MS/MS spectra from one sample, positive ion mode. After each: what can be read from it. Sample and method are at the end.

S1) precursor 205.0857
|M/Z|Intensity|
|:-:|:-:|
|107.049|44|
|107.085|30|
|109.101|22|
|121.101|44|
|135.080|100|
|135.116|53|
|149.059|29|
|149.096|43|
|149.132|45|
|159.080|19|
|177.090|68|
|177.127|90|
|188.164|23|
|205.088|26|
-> Ion formula C12H13O3+; adduct and structure open. Retention time: 1270 s.
Assigned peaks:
107.049 C7H7O+ (loss of C5H6O2)
107.085 C8H11+ (loss of C4H2O3)
121.101 C9H13+ (loss of C3O3)
135.080 C9H11O+ (loss of C3H2O2)
149.059 C9H9O2+ (loss of C3H4O)
149.096 C10H13O+ (loss of C2O2)
159.080 C11H11O+ (loss of CH2O2)
177.090 C11H13O2+ (loss of CO)
205.088 C12H13O3+ precursor

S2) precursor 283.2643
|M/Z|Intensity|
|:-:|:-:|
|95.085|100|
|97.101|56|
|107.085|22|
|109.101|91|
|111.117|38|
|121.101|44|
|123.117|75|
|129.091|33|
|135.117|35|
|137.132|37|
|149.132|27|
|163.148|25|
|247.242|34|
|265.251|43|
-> Ion C18H35O2+, likely [M+H]+ of C18H34O2; structure open. Retention time: 1278 s.
Assigned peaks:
95.085 C7H11+
97.101 C7H13+
107.085 C8H11+
109.101 C8H13+
111.117 C8H15+
121.101 C9H13+
123.117 C9H15+
129.091 C7H13O2+
135.117 C10H15+
137.132 C10H17+
149.132 C11H17+
247.242 C18H31+ (loss of 2 H2O)
265.251 C18H33O+ (loss of H2O)

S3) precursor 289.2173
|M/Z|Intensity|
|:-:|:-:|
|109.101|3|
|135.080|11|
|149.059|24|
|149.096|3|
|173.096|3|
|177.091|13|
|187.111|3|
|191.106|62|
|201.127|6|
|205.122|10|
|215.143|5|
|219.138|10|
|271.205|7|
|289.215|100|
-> Ion formula C19H29O2+; adduct and structure open. Retention time: 1280 s.
Assigned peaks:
109.101 C8H13+
135.080 C9H11O+
149.059 C9H9O2+
149.096 C10H13O+
173.096 C12H13O+
177.091 C11H13O2+
187.111 C13H15O+
191.106 C12H15O2+ (loss of C7H14)
201.127 C14H17O+ (loss of C5H12O)
205.122 C13H17O2+ (loss of C6H12)
215.143 C15H19O+ (loss of C4H10O)
219.138 C14H19O2+ (loss of C5H10)
271.205 C19H27O+ (loss of H2O)
289.215 C19H29O2+ precursor

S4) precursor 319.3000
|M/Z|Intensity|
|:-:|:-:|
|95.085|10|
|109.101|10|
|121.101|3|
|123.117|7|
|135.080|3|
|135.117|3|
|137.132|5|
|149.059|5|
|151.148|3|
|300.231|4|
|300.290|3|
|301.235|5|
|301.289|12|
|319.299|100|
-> Ion formula C22H39O+; adduct and structure open. Likely class: Fatty Acyls. Retention time: 1290 s.
Assigned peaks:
95.085 C7H11+
109.101 C8H13+
121.101 C9H13+
123.117 C9H15+
135.080 C9H11O+
135.117 C10H15+
137.132 C10H17+
151.148 C11H19+
301.289 C22H37+ (loss of H2O)
319.299 C22H39O+ precursor

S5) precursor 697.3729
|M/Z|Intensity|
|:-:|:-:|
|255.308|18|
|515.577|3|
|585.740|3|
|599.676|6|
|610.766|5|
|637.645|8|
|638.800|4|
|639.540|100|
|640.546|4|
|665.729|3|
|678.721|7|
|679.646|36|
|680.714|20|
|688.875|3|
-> No confident match or formula. Retention time: 1295 s.

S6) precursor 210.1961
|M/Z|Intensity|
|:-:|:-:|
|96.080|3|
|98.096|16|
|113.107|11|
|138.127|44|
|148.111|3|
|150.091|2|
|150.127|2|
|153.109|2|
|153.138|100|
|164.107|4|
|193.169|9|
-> Ion C12H24N3+, likely [M+H]+ of C12H23N3; structure open. Retention time: 1306 s.
Assigned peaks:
98.096 C6H12N+
113.107 C6H13N2+ (loss of C6H11N)
138.127 C9H16N+ (loss of C3H8N2)
153.138 C9H17N2+ (loss of C3H7N)
193.169 C12H21N2+ (loss of NH3)

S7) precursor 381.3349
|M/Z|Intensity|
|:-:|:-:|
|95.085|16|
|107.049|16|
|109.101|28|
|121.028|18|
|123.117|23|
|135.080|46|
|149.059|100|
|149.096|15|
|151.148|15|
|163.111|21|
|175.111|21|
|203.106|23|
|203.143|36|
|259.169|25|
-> Precursor ion composition C24H45O3+; no structure assigned. Retention time: 1335 s.
Assigned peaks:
95.085 C7H11+
107.049 C7H7O+
109.101 C8H13+
123.117 C9H15+
135.080 C9H11O+
149.096 C10H13O+
151.148 C11H19+
163.111 C11H15O+
175.111 C12H15O+
203.143 C14H19O+

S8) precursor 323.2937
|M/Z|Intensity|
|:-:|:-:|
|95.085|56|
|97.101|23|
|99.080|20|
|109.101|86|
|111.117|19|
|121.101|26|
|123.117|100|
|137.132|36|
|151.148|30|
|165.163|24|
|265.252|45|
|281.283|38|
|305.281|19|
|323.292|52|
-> Ion formula C21H39O2+; adduct and structure open. Retention time: 1344 s.
Assigned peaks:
95.085 C7H11+
97.101 C7H13+
99.080 C6H11O+
109.101 C8H13+
111.117 C8H15+
121.101 C9H13+
123.117 C9H15+
137.132 C10H17+
151.148 C11H19+
165.163 C12H21+
265.252 C18H33O+ (loss of C3H6O)
281.283 C19H37O+ (loss of C2H2O)
323.292 C21H39O2+ precursor

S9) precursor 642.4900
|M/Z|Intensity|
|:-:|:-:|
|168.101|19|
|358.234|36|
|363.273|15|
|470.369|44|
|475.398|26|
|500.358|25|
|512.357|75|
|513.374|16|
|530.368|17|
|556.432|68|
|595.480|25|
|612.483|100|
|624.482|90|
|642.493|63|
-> C36H68NO8+ fits the precursor and fragments; [M+H]+ of C36H67NO8. Structure not assigned. Retention time: 1360 s.
Assigned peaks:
168.101 C9H14NO2+
363.273 C19H39O6+
475.398 C27H55O6+
500.358 C27H50NO7+
512.357 C28H50NO7+
513.374 C29H53O7+
530.368 C28H52NO8+
595.480 C35H65NO6+•
612.483 C35H66NO7+ (loss of CH2O)
624.482 C36H66NO7+ (loss of H2O)
642.493 C36H68NO8+ precursor

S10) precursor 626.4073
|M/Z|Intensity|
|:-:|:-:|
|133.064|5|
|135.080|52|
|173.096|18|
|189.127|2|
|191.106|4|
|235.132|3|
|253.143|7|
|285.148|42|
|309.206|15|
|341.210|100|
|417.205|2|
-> Ion C37H56NO7+, likely [M+NH4]+ of C37H52O7; structure open. Likely class: Benzene and substituted derivatives. Retention time: 1368 s.
Assigned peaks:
133.064 C9H9O+
135.080 C9H11O+
173.096 C12H13O+
253.143 C14H21O4+
285.148 C18H21O3+
309.206 C18H29O4+
341.210 C22H29O3+

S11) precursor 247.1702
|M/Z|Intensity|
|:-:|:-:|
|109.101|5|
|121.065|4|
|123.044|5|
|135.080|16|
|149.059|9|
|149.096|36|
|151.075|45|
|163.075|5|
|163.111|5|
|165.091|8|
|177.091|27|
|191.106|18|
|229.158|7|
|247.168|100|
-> Ion formula C16H23O2+; adduct and structure open. Retention time: 1370 s.
Assigned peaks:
109.101 C8H13+
121.065 C8H9O+
123.044 C7H7O2+
135.080 C9H11O+
149.059 C9H9O2+ (loss of C7H14)
149.096 C10H13O+ (loss of C6H10O)
151.075 C9H11O2+ (loss of C7H12)
163.075 C10H11O2+ (loss of C6H12)
163.111 C11H15O+ (loss of C5H8O)
165.091 C10H13O2+ (loss of C6H10)
177.091 C11H13O2+ (loss of C5H10)
191.106 C12H15O2+ (loss of C4H8)
229.158 C16H21O+ (loss of H2O)
247.168 C16H23O2+ precursor

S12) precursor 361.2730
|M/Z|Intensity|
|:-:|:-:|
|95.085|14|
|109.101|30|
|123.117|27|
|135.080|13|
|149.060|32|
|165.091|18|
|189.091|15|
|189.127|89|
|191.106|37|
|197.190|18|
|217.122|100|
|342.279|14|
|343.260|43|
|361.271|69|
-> Ion formula C23H37O3+; adduct and structure open. Retention time: 1385 s.
Assigned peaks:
95.085 C7H11+
109.101 C8H13+
123.117 C9H15+
135.080 C9H11O+
149.060 C9H9O2+
165.091 C10H13O2+
189.091 C12H13O2+
189.127 C13H17O+
191.106 C12H15O2+
197.190 C13H25O+
217.122 C14H17O2+
361.271 C23H37O3+ precursor

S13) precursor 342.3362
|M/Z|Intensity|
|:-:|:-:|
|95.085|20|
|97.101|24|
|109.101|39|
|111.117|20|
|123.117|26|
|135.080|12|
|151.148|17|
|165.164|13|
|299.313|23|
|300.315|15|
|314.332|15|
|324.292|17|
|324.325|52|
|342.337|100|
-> Tentative composition C21H44NO2+. Retention time: 1390 s.
Assigned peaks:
95.085 C7H11+
97.101 C7H13+
109.101 C8H13+
111.117 C8H15+
123.117 C9H15+
151.148 C11H19+
165.164 C12H21+
324.325 C21H42NO+ (loss of H2O)
342.337 C21H44NO2+ precursor

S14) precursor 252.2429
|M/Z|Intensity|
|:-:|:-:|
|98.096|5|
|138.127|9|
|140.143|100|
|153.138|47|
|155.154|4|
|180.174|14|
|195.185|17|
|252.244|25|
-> Ion C15H30N3+, likely [M+H]+ of C15H29N3; structure open. Retention time: 1398 s.
Assigned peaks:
98.096 C6H12N+
138.127 C9H16N+
140.143 C9H18N+
153.138 C9H17N2+ (loss of C6H13N)
155.154 C9H19N2+ (loss of C6H11N)
180.174 C12H22N+ (loss of C3H8N2)
195.185 C12H23N2+ (loss of C3H7N)
252.244 C15H30N3+ precursor

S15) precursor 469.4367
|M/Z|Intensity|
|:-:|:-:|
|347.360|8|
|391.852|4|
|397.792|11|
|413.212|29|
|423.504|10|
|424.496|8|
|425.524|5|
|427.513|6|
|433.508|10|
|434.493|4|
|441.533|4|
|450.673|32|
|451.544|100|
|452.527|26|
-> No confident match or formula. Retention time: 1405 s.

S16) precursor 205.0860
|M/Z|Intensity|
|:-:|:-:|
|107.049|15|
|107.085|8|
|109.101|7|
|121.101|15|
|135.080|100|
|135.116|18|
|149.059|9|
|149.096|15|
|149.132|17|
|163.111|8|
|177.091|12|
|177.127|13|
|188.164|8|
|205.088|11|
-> Ion formula C12H13O3+; adduct and structure open. Retention time: 1407 s.
Assigned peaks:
107.049 C7H7O+ (loss of C5H6O2)
107.085 C8H11+ (loss of C4H2O3)
121.101 C9H13+ (loss of C3O3)
135.080 C9H11O+ (loss of C3H2O2)
149.059 C9H9O2+ (loss of C3H4O)
149.096 C10H13O+ (loss of C2O2)
177.091 C11H13O2+ (loss of CO)
205.088 C12H13O3+ precursor

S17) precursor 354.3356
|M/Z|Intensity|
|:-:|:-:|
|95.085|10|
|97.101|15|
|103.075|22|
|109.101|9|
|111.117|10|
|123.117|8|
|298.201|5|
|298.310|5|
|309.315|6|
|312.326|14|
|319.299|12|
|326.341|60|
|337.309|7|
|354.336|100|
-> Ion C22H44NO2+, likely [M+H]+ of C22H43NO2; structure open. Retention time: 1420 s.
Assigned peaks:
95.085 C7H11+
97.101 C7H13+
103.075 C5H11O2+
109.101 C8H13+
111.117 C8H15+
123.117 C9H15+
298.310 C19H40NO+ (loss of C3H4O)
309.315 C21H41O+ (loss of CH3NO)
312.326 C20H42NO+ (loss of C2H2O)
319.299 C22H39O+ (loss of H2O + NH3)
326.341 C21H44NO+ (loss of CO)
337.309 C22H41O2+ (loss of NH3)
354.336 C22H44NO2+ precursor

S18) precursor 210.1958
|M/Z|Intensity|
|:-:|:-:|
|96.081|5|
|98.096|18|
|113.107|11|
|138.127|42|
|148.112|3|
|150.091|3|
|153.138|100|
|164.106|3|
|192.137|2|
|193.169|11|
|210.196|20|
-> Ion C12H24N3+, likely [M+H]+ of C12H23N3; structure open. Retention time: 1434 s.
Assigned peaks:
96.081 C6H10N+
98.096 C6H12N+
113.107 C6H13N2+ (loss of C6H11N)
138.127 C9H16N+ (loss of C3H8N2)
153.138 C9H17N2+ (loss of C3H7N)
193.169 C12H21N2+ (loss of NH3)
210.196 C12H24N3+ precursor

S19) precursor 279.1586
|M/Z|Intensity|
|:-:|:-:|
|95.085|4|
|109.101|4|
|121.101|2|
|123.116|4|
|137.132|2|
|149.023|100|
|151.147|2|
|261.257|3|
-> [M+H]+ of C16H22O4. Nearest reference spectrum Dibutyl phthalate, CCCCOC(=O)c1ccccc1C(=O)OCCCC; the fit is partial, so an isomer is as likely. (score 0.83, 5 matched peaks). Retention time: 1463 s.
Assigned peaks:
95.085 C7H11+
109.101 C8H13+
121.101 C9H13+
123.116 C9H15+
137.132 C10H17+
149.023 C8H5O3+

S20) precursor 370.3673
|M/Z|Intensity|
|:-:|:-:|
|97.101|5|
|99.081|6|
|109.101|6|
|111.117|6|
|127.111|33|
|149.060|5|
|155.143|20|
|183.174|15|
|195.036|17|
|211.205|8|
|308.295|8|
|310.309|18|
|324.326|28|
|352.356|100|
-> Tentative composition C23H48NO2+. Retention time: 1478 s.
Assigned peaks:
97.101 C7H13+
99.081 C6H11O+
109.101 C8H13+
111.117 C8H15+
127.111 C8H15O+
155.143 C10H19O+
183.174 C12H23O+
211.205 C14H27O+
308.295 C20H38NO+ (loss of C3H10O)
310.309 C20H40NO+ (loss of C3H8O)
324.326 C21H42NO+ (loss of C2H6O)
352.356 C23H46NO+ (loss of H2O)

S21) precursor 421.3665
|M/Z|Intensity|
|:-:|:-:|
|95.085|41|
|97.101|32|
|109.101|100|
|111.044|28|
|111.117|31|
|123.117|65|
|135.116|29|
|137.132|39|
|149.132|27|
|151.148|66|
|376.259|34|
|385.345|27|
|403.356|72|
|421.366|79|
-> Ion formula C27H49O3+; adduct and structure open. Retention time: 1478 s.
Assigned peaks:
95.085 C7H11+
97.101 C7H13+
109.101 C8H13+
111.044 C6H7O2+
111.117 C8H15+
123.117 C9H15+
135.116 C10H15+
137.132 C10H17+
149.132 C11H17+
151.148 C11H19+
385.345 C27H45O+ (loss of 2 H2O)
403.356 C27H47O2+ (loss of H2O)
421.366 C27H49O3+ precursor

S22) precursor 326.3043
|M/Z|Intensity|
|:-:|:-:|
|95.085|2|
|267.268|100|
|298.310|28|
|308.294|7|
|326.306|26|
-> Ion C20H40NO2+, likely [M+H]+ of C20H39NO2; structure open. Retention time: 1489 s.
Ranked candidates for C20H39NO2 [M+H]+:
N-(2-oxoethyl)octadecanamide, CCCCCCCCCCCCCCCCCC(=O)NCC=O, p=0.20
something else, p=0.80
Assigned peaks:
267.268 C18H35O+ (loss of C2H5NO)
298.310 C19H40NO+ (loss of CO)
308.294 C20H38NO+ (loss of H2O)
326.306 C20H40NO2+ precursor

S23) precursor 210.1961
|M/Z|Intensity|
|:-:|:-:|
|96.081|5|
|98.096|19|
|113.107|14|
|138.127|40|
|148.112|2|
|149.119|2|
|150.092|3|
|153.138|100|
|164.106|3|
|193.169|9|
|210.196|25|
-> Ion C12H24N3+, likely [M+H]+ of C12H23N3; structure open. Retention time: 1494 s.
Assigned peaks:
96.081 C6H10N+
98.096 C6H12N+
113.107 C6H13N2+ (loss of C6H11N)
138.127 C9H16N+ (loss of C3H8N2)
153.138 C9H17N2+ (loss of C3H7N)
193.169 C12H21N2+ (loss of NH3)
210.196 C12H24N3+ precursor

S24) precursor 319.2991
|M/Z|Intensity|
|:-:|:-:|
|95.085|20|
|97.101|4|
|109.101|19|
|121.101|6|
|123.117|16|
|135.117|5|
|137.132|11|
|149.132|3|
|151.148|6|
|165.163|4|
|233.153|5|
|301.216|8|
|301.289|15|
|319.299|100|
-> Ion formula C22H39O+; adduct and structure open. Likely class: Fatty Acyls. Retention time: 1501 s.
Assigned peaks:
95.085 C7H11+
97.101 C7H13+
109.101 C8H13+
121.101 C9H13+
123.117 C9H15+
135.117 C10H15+
137.132 C10H17+
149.132 C11H17+
151.148 C11H19+
165.163 C12H21+
301.289 C22H37+ (loss of H2O)
319.299 C22H39O+ precursor

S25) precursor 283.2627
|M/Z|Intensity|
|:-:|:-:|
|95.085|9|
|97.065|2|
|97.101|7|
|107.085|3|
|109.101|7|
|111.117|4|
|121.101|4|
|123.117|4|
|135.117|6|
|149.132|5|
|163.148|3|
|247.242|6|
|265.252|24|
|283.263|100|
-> Ion C18H35O2+, likely [M+H]+ of C18H34O2; structure open. Retention time: 1509 s.
Assigned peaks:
95.085 C7H11+
97.065 C6H9O+
97.101 C7H13+
107.085 C8H11+
109.101 C8H13+
111.117 C8H15+
121.101 C9H13+
123.117 C9H15+
135.117 C10H15+
149.132 C11H17+
247.242 C18H31+ (loss of 2 H2O)
265.252 C18H33O+ (loss of H2O)
283.263 C18H35O2+ precursor

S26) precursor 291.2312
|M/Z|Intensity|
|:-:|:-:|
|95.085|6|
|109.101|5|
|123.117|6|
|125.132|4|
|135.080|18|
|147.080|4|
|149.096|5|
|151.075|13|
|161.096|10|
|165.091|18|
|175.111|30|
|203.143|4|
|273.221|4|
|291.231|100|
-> Ion C19H31O2+, likely [M+H]+ of C19H30O2; structure open. Retention time: 1511 s.
Assigned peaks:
95.085 C7H11+
109.101 C8H13+
123.117 C9H15+
125.132 C9H17+
135.080 C9H11O+
147.080 C10H11O+
149.096 C10H13O+
151.075 C9H11O2+
161.096 C11H13O+
165.091 C10H13O2+
175.111 C12H15O+
203.143 C14H19O+ (loss of C5H12O)
273.221 C19H29O+ (loss of H2O)
291.231 C19H31O2+ precursor

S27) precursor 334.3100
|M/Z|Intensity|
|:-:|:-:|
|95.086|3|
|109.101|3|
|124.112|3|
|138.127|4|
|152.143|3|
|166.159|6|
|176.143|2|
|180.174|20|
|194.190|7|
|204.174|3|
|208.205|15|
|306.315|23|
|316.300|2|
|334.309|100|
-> Ion formula C22H40NO+; adduct and structure open. Retention time: 1530 s.
Assigned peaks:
95.086 C7H11+
109.101 C8H13+
124.112 C8H14N+
138.127 C9H16N+
152.143 C10H18N+
166.159 C11H20N+
176.143 C12H18N+
180.174 C12H22N+
194.190 C13H24N+
204.174 C14H22N+
208.205 C14H26N+
306.315 C21H40N+ (loss of CO)
316.300 C22H38N+ (loss of H2O)
334.309 C22H40NO+ precursor

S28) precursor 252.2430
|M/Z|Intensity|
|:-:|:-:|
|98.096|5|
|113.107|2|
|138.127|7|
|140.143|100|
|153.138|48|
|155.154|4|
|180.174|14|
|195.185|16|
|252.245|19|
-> Ion C15H30N3+, likely [M+H]+ of C15H29N3; structure open. Retention time: 1533 s.
Assigned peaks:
98.096 C6H12N+
138.127 C9H16N+
140.143 C9H18N+
153.138 C9H17N2+ (loss of C6H13N)
155.154 C9H19N2+ (loss of C6H11N)
180.174 C12H22N+ (loss of C3H8N2)
195.185 C12H23N2+ (loss of C3H7N)
252.245 C15H30N3+ precursor

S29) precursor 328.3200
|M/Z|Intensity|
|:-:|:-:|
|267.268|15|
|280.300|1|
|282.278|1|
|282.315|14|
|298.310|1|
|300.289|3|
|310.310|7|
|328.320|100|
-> Ion C20H42NO2+, likely [M+H]+ of C20H41NO2; structure open. Retention time: 1538 s.
Ranked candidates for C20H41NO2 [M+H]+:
NAE 18:0, CCCCCCCCCCCCCCCCCC(=O)NCCO, p=0.14
something else, p=0.86
Assigned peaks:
267.268 C18H35O+ (loss of C2H7NO)
280.300 C19H38N+ (loss of CH4O2)
282.278 C18H36NO+ (loss of C2H6O)
282.315 C19H40N+ (loss of CH2O2)
298.310 C19H40NO+ (loss of CH2O)
300.289 C18H38NO2+ (loss of C2H4)
310.310 C20H40NO+ (loss of H2O)
328.320 C20H42NO2+ precursor

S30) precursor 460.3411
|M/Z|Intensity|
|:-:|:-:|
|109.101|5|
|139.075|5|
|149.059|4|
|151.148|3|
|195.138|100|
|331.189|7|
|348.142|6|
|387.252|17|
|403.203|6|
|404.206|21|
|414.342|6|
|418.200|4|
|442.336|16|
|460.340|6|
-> Ion formula C28H46NO4+; adduct and structure open. Retention time: 1541 s.
Ranked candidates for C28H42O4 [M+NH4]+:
CC(C)(C)c1cc(OOc2cc(C(C)(C)C)c(O)c(C(C)(C)C)c2)cc(C(C)(C)C)c1O, p=0.21
something else, p=0.79
Assigned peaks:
109.101 C8H13+
139.075 C8H11O2+
195.138 C12H19O2+
331.189 C20H27O4+
387.252 C24H35O4+ (loss of C4H11N)
460.340 C28H46NO4+ precursor

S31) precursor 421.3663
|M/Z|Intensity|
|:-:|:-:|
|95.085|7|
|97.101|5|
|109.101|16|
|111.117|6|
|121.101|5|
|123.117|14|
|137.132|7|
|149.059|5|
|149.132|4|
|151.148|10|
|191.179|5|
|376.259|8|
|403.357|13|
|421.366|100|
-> Ion formula C27H49O3+; adduct and structure open. Retention time: 1543 s.
Assigned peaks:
95.085 C7H11+
97.101 C7H13+
109.101 C8H13+
111.117 C8H15+
121.101 C9H13+
123.117 C9H15+
137.132 C10H17+
149.059 C9H9O2+
149.132 C11H17+
151.148 C11H19+
191.179 C14H23+
403.357 C27H47O2+ (loss of H2O)
421.366 C27H49O3+ precursor

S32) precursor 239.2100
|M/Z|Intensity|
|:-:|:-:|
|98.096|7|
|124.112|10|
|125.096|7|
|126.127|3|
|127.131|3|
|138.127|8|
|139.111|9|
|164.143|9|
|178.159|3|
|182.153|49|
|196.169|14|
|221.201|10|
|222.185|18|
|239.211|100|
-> Ion C14H27N2O+, likely [M+H]+ of C14H26N2O; structure open. Retention time: 1552 s.
Assigned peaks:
98.096 C6H12N+
124.112 C8H14N+
125.096 C8H13O+
126.127 C8H16N+
138.127 C9H16N+
139.111 C9H15O+
164.143 C11H18N+ (loss of C3H9NO)
178.159 C12H20N+ (loss of C2H7NO)
182.153 C11H20NO+ (loss of C3H7N)
196.169 C12H22NO+ (loss of C2H5N)
221.201 C14H25N2+ (loss of H2O)
222.185 C14H24NO+ (loss of NH3)
239.211 C14H27N2O+ precursor

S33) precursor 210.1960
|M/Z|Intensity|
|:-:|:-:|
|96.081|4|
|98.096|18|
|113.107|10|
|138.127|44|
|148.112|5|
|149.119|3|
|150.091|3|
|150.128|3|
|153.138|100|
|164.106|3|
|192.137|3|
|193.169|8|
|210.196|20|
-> Ion C12H24N3+, likely [M+H]+ of C12H23N3; structure open. Retention time: 1555 s.
Assigned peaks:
96.081 C6H10N+
98.096 C6H12N+
113.107 C6H13N2+ (loss of C6H11N)
138.127 C9H16N+ (loss of C3H8N2)
153.138 C9H17N2+ (loss of C3H7N)
193.169 C12H21N2+ (loss of NH3)
210.196 C12H24N3+ precursor

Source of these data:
Organism: Homo sapiens
Acquired on: LTQ Orbitrap Velos
Preparation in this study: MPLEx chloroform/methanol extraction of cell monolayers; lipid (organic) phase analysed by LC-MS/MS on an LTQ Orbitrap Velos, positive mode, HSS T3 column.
This injection: material: primary human airway epithelial cells; method: lipidomics LC-MS/MS positive mode, HSS T3 column, LTQ Orbitrap Velos; time: 12 h; treatment: mock infection
Title: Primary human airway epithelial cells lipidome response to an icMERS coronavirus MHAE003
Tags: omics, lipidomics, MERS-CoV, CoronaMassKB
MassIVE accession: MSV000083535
